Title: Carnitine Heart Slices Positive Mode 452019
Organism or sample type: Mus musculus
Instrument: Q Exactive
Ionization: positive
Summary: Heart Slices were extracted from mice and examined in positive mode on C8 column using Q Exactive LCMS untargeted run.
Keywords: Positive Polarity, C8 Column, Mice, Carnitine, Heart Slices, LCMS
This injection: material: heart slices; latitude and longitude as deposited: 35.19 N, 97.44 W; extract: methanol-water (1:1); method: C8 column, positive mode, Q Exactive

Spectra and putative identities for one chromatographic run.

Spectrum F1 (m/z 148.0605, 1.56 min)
56.0502, 6 C3H6N+ (C2H4O4 lost)
84.0449, 100 C4H6NO+ (CH2O2 + H2O lost)
84.0813, 14
85.0482, 6
87.0446, 5
102.0553, 16 C4H8NO2+ (CH2O2 lost)
130.0500, 32 C5H8NO3+ (H2O lost)
ID: [M+H]+, C5H9NO4, OC(=O)CCC(N)C(=O)O, glutamic acid [level 2]

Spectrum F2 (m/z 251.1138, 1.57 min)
67.0548, 3
69.0705, 10 C5H9+ (C6H6N4O3 lost)
79.0548, 3
81.0704, 3
95.0859, 3
97.0652, 9 C6H9O+ (C5H6N4O2 lost)
118.0864, 9 C5H12NO2+ (C6H3N3O lost)
126.0220, 18
137.0458, 100 C5H5N4O+ (C6H10O2 lost)
138.0499, 5
251.1134, 53 C11H15N4O3+ (precursor)
ID: Level 4: C11H15N4O3+.

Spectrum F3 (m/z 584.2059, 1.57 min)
70.0057, 7
70.0097, 9
71.0608, 5 C3H7N2+
77.0060, 5 C2H5OS+
84.0816, 5 C5H10N+
102.0376, 5 C4H8NS+
104.1073, 7 C5H14NO+
118.0325, 30 C4H8NOS+
130.0323, 7 C5H8NOS+
131.0454, 18 C4H7N2O3+
147.0584, 49 C5H11N2OS+
149.0744, 25 C5H13N2OS+
177.0326, 20
181.0462, 5
185.0380, 9 C7H9N2O2S+
231.0433, 31
325.0988, 100
326.1010, 17
436.1320, 8
437.1493, 6
454.1417, 38
566.1961, 5 C21H36N5O9S2+ (H2O lost)
ID: Ion C21H38N5O10S2+, likely [M+H]+ of C21H37N5O10S2; structure open.
Candidates for C21H37N5O10S2 [M+H]+, with the chance of each: CC(C)(CO)C(O)C(=O)NCCC(=O)NCCSSCC(NC(=O)CCC(N)C(=O)O)C(=O)NCC(=O)O (in silico) (0.23); something else (0.77)

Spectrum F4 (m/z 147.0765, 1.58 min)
56.0502, 4 C3H6N+ (C2H5NO3 lost)
60.0815, 4
72.0815, 3
84.0449, 100 C4H6NO+ (CH5NO2 lost)
84.0813, 15
85.0481, 4
87.0445, 8
102.0553, 14 C4H8NO2+ (CH3NO lost)
130.0499, 33 C5H8NO3+ (NH3 lost)
130.0863, 3
ID: [M+H]+, C5H10N2O3, N=C(O)CCC(N)C(=O)O, Glutamine [level 2]

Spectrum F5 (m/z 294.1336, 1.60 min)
67.0548, 21 C5H7+
70.0658, 17 C4H8N+
79.0546, 15 C6H7+
81.0704, 20 C6H9+
84.0449, 65 C4H6NO+
84.0812, 16 C5H10N+
86.0970, 14 C5H12N+
91.0545, 14 C7H7+
95.0859, 24 C7H11+ (C8H9NO5 lost)
120.0810, 100 C8H10N+ (C7H10O5 lost)
130.0498, 23 C5H8NO3+ (C10H12O2 lost)
136.9313, 14
137.0458, 31 C4H9O5+ (C11H11N lost)
154.9415, 14
166.0862, 41 C9H12NO2+ (C6H8O3 lost)
169.9859, 14
170.0963, 17 C12H12N+ (C3H8O5 lost)
181.9794, 19
230.1172, 31 C14H16NO2+ (CH2O2 + H2O lost)
248.1279, 46 C14H18NO3+ (CH2O2 lost)
274.9946, 13
294.1342, 38 C15H20NO5+ (precursor)
ID: Best ion formula, uncertain: C15H20NO5+.
Candidates for C15H19NO5 [M+H]+, with the chance of each: 6-[(1-carboxy-2-phenylethyl)amino]-6-oxohexanoic acid, O=C(O)CCCCC(=O)NC(Cc1ccccc1)C(=O)O (in silico) (0.09); something else (0.91)

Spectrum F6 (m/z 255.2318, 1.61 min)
55.0550, 75 C4H7+
57.0706, 100 C4H9+ (C12H22O2 lost)
67.0549, 62 C5H7+ (C11H24O2 lost)
69.0705, 99 C5H9+ (C11H22O2 lost)
71.0498, 27 C4H7O+ (C12H24O lost)
71.0863, 48 C5H11+ (C11H20O2 lost)
79.0547, 33 C6H7+ (C10H24O2 lost)
81.0704, 98 C6H9+ (C10H22O2 lost)
83.0860, 79 C6H11+ (C10H20O2 lost)
88.0758, 28
93.0702, 31 C7H9+ (C9H22O2 lost)
95.0860, 86 C7H11+ (C9H20O2 lost)
97.0649, 27 C6H9O+ (C10H22O lost)
97.1017, 49 C7H13+ (C9H18O2 lost)
107.0855, 28 C8H11+ (C8H20O2 lost)
109.1015, 50 C8H13+ (C8H18O2 lost)
121.1012, 29 C9H13+ (C7H18O2 lost)
135.1168, 31 C10H15+ (C6H16O2 lost)
163.9687, 27
181.9794, 76
199.9898, 27
219.2103, 35 C16H27+ (2 H2O lost)
ID: Level 4: C16H31O2+.

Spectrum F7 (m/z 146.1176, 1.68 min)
60.0815, 5 C3H10N+ (C4H6O2 lost)
72.0813, 6 C4H10N+ (C3H6O2 lost)
84.0448, 100 C4H6NO+ (C3H10O lost)
84.0812, 17 C5H10N+ (C2H6O2 lost)
87.0445, 10 C4H7O2+ (C3H9N lost)
101.0712, 3
102.0553, 13 C4H8NO2+ (C3H8 lost)
122.0193, 13
130.0499, 39
130.0861, 5 C6H12NO2+ (CH4 lost)
146.1174, 7 C7H16NO2+ (precursor)
ID: The ion is C7H16NO2+.

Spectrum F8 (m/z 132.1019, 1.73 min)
86.0968, 12 C5H12N+ (CH2O2 lost)
87.0557, 5
90.0554, 100 C3H8NO2+ (C3H6 lost)
91.0587, 4
ID: Ion C6H14NO2+, likely [M+H]+ of C6H13NO2; structure open.
Candidates for C6H13NO2 [M+H]+, with the chance of each: 2-(propan-2-ylamino)propanoic acid, CC(C)NC(C)C(=O)O (0.06); Leucine, CC(C)CC(N)C(=O)O (0.05); something else (0.89)

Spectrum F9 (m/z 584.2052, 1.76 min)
77.0062, 7 C2H5OS+
84.0448, 5 C4H6NO+
104.1071, 5 C5H14NO+
118.0323, 25 C4H8NOS+
130.0322, 6 C5H8NOS+
130.0502, 7 C5H8NO3+
131.0457, 16 C4H7N2O3+
147.0585, 66 C5H11N2OS+
149.0739, 27 C5H13N2OS+
155.0818, 5 C7H11N2O2+
177.0330, 24
185.0380, 16 C7H9N2O2S+
205.0468, 4
231.0433, 42
325.0991, 100
326.1014, 8
357.8045, 4
454.1427, 33
455.1468, 5
531.6057, 4
566.1887, 8
578.9158, 5
ID: Ion C21H38N5O10S2+, likely [M+H]+ of C21H37N5O10S2; structure open.
Candidates for C21H37N5O10S2 [M+H]+, with the chance of each: CC(C)(CO)C(O)C(=O)NCCC(=O)NCCSSCC(NC(=O)CCC(N)C(=O)O)C(=O)NCC(=O)O (in silico) (0.23); something else (0.77)

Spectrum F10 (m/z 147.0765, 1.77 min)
56.0502, 4 C3H6N+ (C2H5NO3 lost)
60.0815, 4
72.0814, 3
84.0449, 100 C4H6NO+ (CH5NO2 lost)
84.0813, 12
85.0483, 3
87.0445, 8
102.0553, 16 C4H8NO2+ (CH3NO lost)
122.0193, 5
130.0499, 37 C5H8NO3+ (NH3 lost)
ID: Level 2: Glutamine | C5H10N2O3 | [M+H]+ | OC(=O)C(N)CCC(=N)O

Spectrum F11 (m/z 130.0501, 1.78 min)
60.0563, 4
78.9976, 5
84.0448, 28 C4H6NO+ (CH2O2 lost)
84.0812, 4
86.0969, 15
87.0557, 4
89.9403, 3
90.0553, 100
97.0079, 8
122.0193, 4
130.0500, 6 C5H8NO3+ (precursor)
ID: The ion is C5H8NO3+.
Candidates for C5H7NO3 [M+H]+, with the chance of each: Pyroglutamic acid, O=C1CCC(C(=O)O)N1 (0.13); something else (0.87)

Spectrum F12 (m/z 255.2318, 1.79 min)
55.0550, 72 C4H7+
56.9655, 27
57.0706, 94 C4H9+ (C12H22O2 lost)
67.0548, 73 C5H7+ (C11H24O2 lost)
69.0705, 100 C5H9+ (C11H22O2 lost)
71.0859, 52 C5H11+ (C11H20O2 lost)
79.0549, 38 C6H7+ (C10H24O2 lost)
81.0704, 79 C6H9+ (C10H22O2 lost)
83.0861, 58 C6H11+ (C10H20O2 lost)
84.9602, 30
88.0763, 28
93.0703, 42 C7H9+ (C9H22O2 lost)
95.0859, 75 C7H11+ (C9H20O2 lost)
97.1015, 46 C7H13+ (C9H18O2 lost)
107.0855, 31 C8H11+ (C8H20O2 lost)
109.1014, 39 C8H13+ (C8H18O2 lost)
121.1012, 31 C9H13+ (C7H18O2 lost)
181.9795, 34
219.2099, 33
236.9417, 29
237.2218, 26 C16H29O+ (H2O lost)
255.2313, 33 C16H31O2+ (precursor)
ID: The ion is best explained as C16H31O2+.

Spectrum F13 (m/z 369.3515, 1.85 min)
57.0706, 15 C4H9+
67.0549, 24 C5H7+
69.0704, 24 C5H9+
73.0474, 25
81.0704, 45 C6H9+
83.0861, 21 C6H11+
93.0703, 23 C7H9+
95.0859, 53 C7H11+
105.0702, 27 C8H9+
107.0858, 21 C8H11+
109.1014, 37 C8H13+
119.0856, 20 C9H11+
121.1015, 18 C9H13+
133.1013, 15 C10H13+
135.1170, 28 C10H15+
147.1167, 49 C11H15+
149.1322, 15 C11H17+
161.1324, 40 C12H17+
175.1479, 19 C13H19+ (C14H26 lost)
285.0084, 20
355.0684, 20
369.3512, 100 C27H45+ (precursor)
ID: Precursor ion composition C27H45+; no structure assigned.

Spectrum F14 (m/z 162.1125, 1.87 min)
56.9654, 2
57.0342, 2 C3H5O+ (C4H11NO2 lost)
60.0815, 29 C3H10N+ (C4H6O3 lost)
80.9455, 14
84.0448, 3 C4H6NO+ (C3H10O2 lost)
84.9601, 14
85.0288, 13 C4H5O2+ (C3H11NO lost)
91.0546, 3 C7H7+ (H9NO3 lost)
93.0703, 2
98.9559, 3
101.0599, 2 C5H9O2+ (C2H7NO lost)
102.0917, 11 C5H12NO+ (C2H4O2 lost)
103.0392, 34 C4H7O3+ (C3H9N lost)
105.0701, 2
116.9657, 5
117.0697, 2
137.9870, 2
138.9858, 2
139.9821, 21
140.0293, 2
160.1331, 3
162.1123, 100 C7H16NO3+ (precursor)
ID: The ion is C7H16NO3+.

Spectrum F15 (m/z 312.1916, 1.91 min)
55.0549, 4 C4H7+
57.0706, 6 C4H9+
60.0563, 8
67.0548, 6 C5H7+
69.0704, 7 C5H9+
70.0657, 11 C4H8N+
81.0703, 6 C6H9+
83.0607, 8 C4H7N2+
84.0448, 9 C4H6NO+
84.0812, 7 C5H10N+
91.0545, 11 C7H7+
93.0453, 5 C5H5N2+
95.0608, 15 C5H7N2+
95.0860, 7 C7H11+
110.0715, 48 C5H8N3+
133.0758, 5 C8H9N2+ (C7H17NO4 lost)
156.0762, 6
221.1647, 17 C13H21N2O+ (C2H5NO3 lost)
248.1758, 9 C14H22N3O+ (CH2O2 + H2O lost)
266.1858, 28 C14H24N3O2+ (CH2O2 lost)
294.1798, 5
312.1912, 100 C15H26N3O4+ (precursor)
ID: Ion C15H26N3O4+, likely [M+H]+ of C15H25N3O4; structure open.
Candidates for C15H25N3O4 [M+H]+, with the chance of each: O=C(CCCCCCCCO)NC(Cc1cnc[nH]1)C(=O)O (in silico) (0.07); CCCCCCCC(O)C(=O)NC(Cc1cnc[nH]1)C(=O)O (in silico) (0.06); something else (0.87)

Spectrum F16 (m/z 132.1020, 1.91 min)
86.0969, 23 C5H12N+ (CH2O2 lost)
87.0556, 5
90.0554, 100 C3H8NO2+ (C3H6 lost)
114.0662, 3
122.0195, 4
ID: Ion C6H14NO2+, likely [M+H]+ of C6H13NO2; structure open.
Candidates for C6H13NO2 [M+H]+, with the chance of each: 2-(propan-2-ylamino)propanoic acid, CC(C)NC(C)C(=O)O (0.06); Leucine, CC(C)CC(N)C(=O)O (0.05); something else (0.89)

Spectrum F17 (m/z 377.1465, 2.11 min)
57.0342, 10 C3H5O+
61.0292, 4 C2H5O2+
69.0341, 16 C4H5O+
70.0657, 10
71.0498, 4 C4H7O+
72.0813, 3
73.0290, 3 C3H5O2+
75.0446, 3 C3H7O2+
81.0340, 5 C5H5O+
84.0813, 5
86.0969, 5
99.0444, 6 C5H7O2+
137.0458, 4
172.0868, 28 C10H10N3+
173.0906, 3
198.0661, 6 C11H8N3O+ (C6H13NO5 lost)
200.0819, 5 C11H10N3O+ (C6H11NO5 lost)
216.0766, 16 C11H10N3O2+ (C6H11NO4 lost)
243.0874, 70
244.0909, 9
359.1333, 3
377.1451, 100 C17H21N4O6+ (precursor)
ID: [M+H]+ of Riboflavin (C17H20N4O6); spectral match. n1c2c(=O)[nH]c(=O)nc-2n(CC(O)C(O)C(O)CO)c2cc(C)c(C)cc12

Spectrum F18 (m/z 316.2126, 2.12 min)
62.0608, 7 C2H8NO+
67.0549, 3
70.0658, 5 C4H8N+
81.0704, 14 C6H9+
84.0813, 14 C5H10N+
86.0969, 8 C5H12N+
102.0917, 100 C5H12NO+
103.0948, 4
115.0391, 6 C5H7O3+
123.1170, 17 C9H15+ (C7H15NO5 lost)
128.1070, 3
129.1021, 3
316.2114, 51 C16H30NO5+ (precursor)
ID: Ion C16H30NO5+, likely [M+H]+ of C16H29NO5; structure open.
Candidates for C16H29NO5 [M+H]+, with the chance of each: COC(=O)CCC(=O)OCCN1C(C)(C)CC(O)CC1(C)C (0.10); CC1(C)CC(OC(=O)CCCC(=O)O)CC(C)(C)N1CCO (in silico) (0.04); COC(=O)CCC(=O)OC1CC(C)(C)N(CCO)C(C)(C)C1 (in silico) (0.04); something else (0.82)

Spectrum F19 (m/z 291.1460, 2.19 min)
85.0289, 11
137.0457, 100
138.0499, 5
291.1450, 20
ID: Unassigned.

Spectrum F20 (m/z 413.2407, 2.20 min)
60.0815, 13 C3H10N+
67.0549, 7 C5H7+
70.0657, 38 C4H8N+
72.0814, 7 C4H10N+
74.0606, 30 C3H8NO+
84.0449, 6 C4H6NO+
84.0813, 12 C5H10N+
86.0969, 73 C5H12N+
98.0604, 6 C5H8NO+
104.1073, 68 C5H14NO+
109.1014, 5 C8H13+
124.9999, 23 C2H6O4P+
129.1023, 6 C6H13N2O+
171.1128, 6 C8H15N2O2+
181.0973, 5 C9H13N2O2+
184.0733, 100
185.0770, 6
199.1078, 6 C9H15N2O3+
256.1288, 8
282.1443, 10
369.2126, 24
395.2301, 6 C17H36N2O6P+ (H2O lost)
ID: Ion C17H38N2O7P+; neutral C17H37N2O7P, RDBE 1; structure open.

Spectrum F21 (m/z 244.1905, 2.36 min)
55.0550, 4
67.0548, 5 C5H7+ (C8H19NO3 lost)
69.0705, 6 C5H9+ (C8H17NO3 lost)
79.0547, 3
81.0704, 4 C6H9+ (C7H17NO3 lost)
86.0968, 12 C5H12N+ (C8H14O3 lost)
91.0546, 3
93.0702, 4
95.0859, 7 C7H11+ (C6H15NO3 lost)
105.0700, 4
124.1124, 4
142.1226, 10 C8H16NO+ (C5H10O2 lost)
156.1382, 5 C9H18NO+ (C4H8O2 lost)
172.0867, 9
198.0660, 4
198.1851, 100 C12H24NO+ (CH2O2 lost)
199.1886, 12
216.0762, 6
244.1904, 24 C13H26NO3+ (precursor)
ID: Ion C13H26NO3+, likely [M+H]+ of C13H25NO3; structure open.

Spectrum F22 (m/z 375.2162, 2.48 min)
67.0548, 63 C5H7+
71.0498, 36 C4H7O+
79.0547, 93 C6H7+
81.0340, 35 C5H5O+
81.0704, 79 C6H9+
91.0546, 100 C7H7+
93.0703, 74 C7H9+
95.0495, 42 C6H7O+
95.0859, 43 C7H11+
105.0701, 77 C8H9+
107.0494, 55 C7H7O+
107.0858, 38 C8H11+
109.0650, 55 C7H9O+
117.0700, 55 C9H9+
119.0856, 44 C9H11+
129.0699, 52 C10H9+
131.0855, 53 C10H11+
137.0457, 50 C4H9O5+
143.0857, 38 C11H11+
147.0802, 35 C10H11O+
357.2056, 36 C22H29O4+ (H2O lost)
375.2162, 46 C22H31O5+ (precursor)
ID: The ion is C22H31O5+.

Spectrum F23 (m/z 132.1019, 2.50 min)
69.0704, 4
86.0969, 100 C5H12N+ (CH2O2 lost)
87.1001, 7
90.0554, 20 C3H8NO2+ (C3H6 lost)
91.0546, 16
105.0701, 20
ID: Ion C6H14NO2+, likely [M+H]+ of C6H13NO2; structure open.
Candidates for C6H13NO2 [M+H]+, with the chance of each: Leucine, CC(C)CC(N)C(=O)O (0.15); Isoleucine, CCC(C)C(N)C(=O)O (0.04); Norleucine, CCCCC(N)C(=O)O (0.04); something else (0.77)

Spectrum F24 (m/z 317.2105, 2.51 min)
55.0550, 38 C4H7+
67.0549, 70 C5H7+
69.0705, 45 C5H9+
77.0061, 55
79.0548, 79 C6H7+
81.0704, 100 C6H9+
85.0289, 72 C4H5O2+
91.0546, 88 C7H7+
93.0703, 78 C7H9+
95.0495, 38 C6H7O+
95.0859, 50 C7H11+
105.0702, 83 C8H9+
107.0495, 43 C7H7O+
109.0651, 48 C7H9O+
117.0701, 76 C9H9+
119.0856, 43 C9H11+ (C11H18O3 lost)
129.0699, 48 C10H9+ (C10H20O3 lost)
131.0856, 61 C10H11+ (C10H18O3 lost)
137.0458, 56
143.0854, 36 C11H11+ (C9H18O3 lost)
299.1996, 40
317.2106, 91 C20H29O3+ (precursor)
ID: Level 4: C20H29O3+.

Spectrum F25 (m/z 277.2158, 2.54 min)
55.0550, 17 C4H7+
67.0548, 37 C5H7+
69.0705, 14 C5H9+
71.0861, 14 C5H11+
79.0547, 35 C6H7+ (C12H22O2 lost)
81.0704, 36 C6H9+ (C12H20O2 lost)
91.0546, 23 C7H7+ (C11H22O2 lost)
93.0703, 47 C7H9+ (C11H20O2 lost)
95.0859, 23 C7H11+ (C11H18O2 lost)
105.0702, 19 C8H9+ (C10H20O2 lost)
107.0858, 27 C8H11+ (C10H18O2 lost)
109.1014, 11 C8H13+ (C10H16O2 lost)
119.0856, 12 C9H11+ (C9H18O2 lost)
121.1013, 15 C9H13+ (C9H16O2 lost)
133.1013, 11 C10H13+ (C8H16O2 lost)
135.1169, 17 C10H15+ (C8H14O2 lost)
147.1166, 10 C11H15+ (C7H14O2 lost)
149.1323, 10 C11H17+ (C7H12O2 lost)
161.1324, 9 C12H17+ (C6H12O2 lost)
163.1115, 9 C11H15O+ (C7H14O lost)
259.2054, 9 C18H27O+ (H2O lost)
277.2157, 100 C18H29O2+ (precursor)
ID: The ion is C18H29O2+.
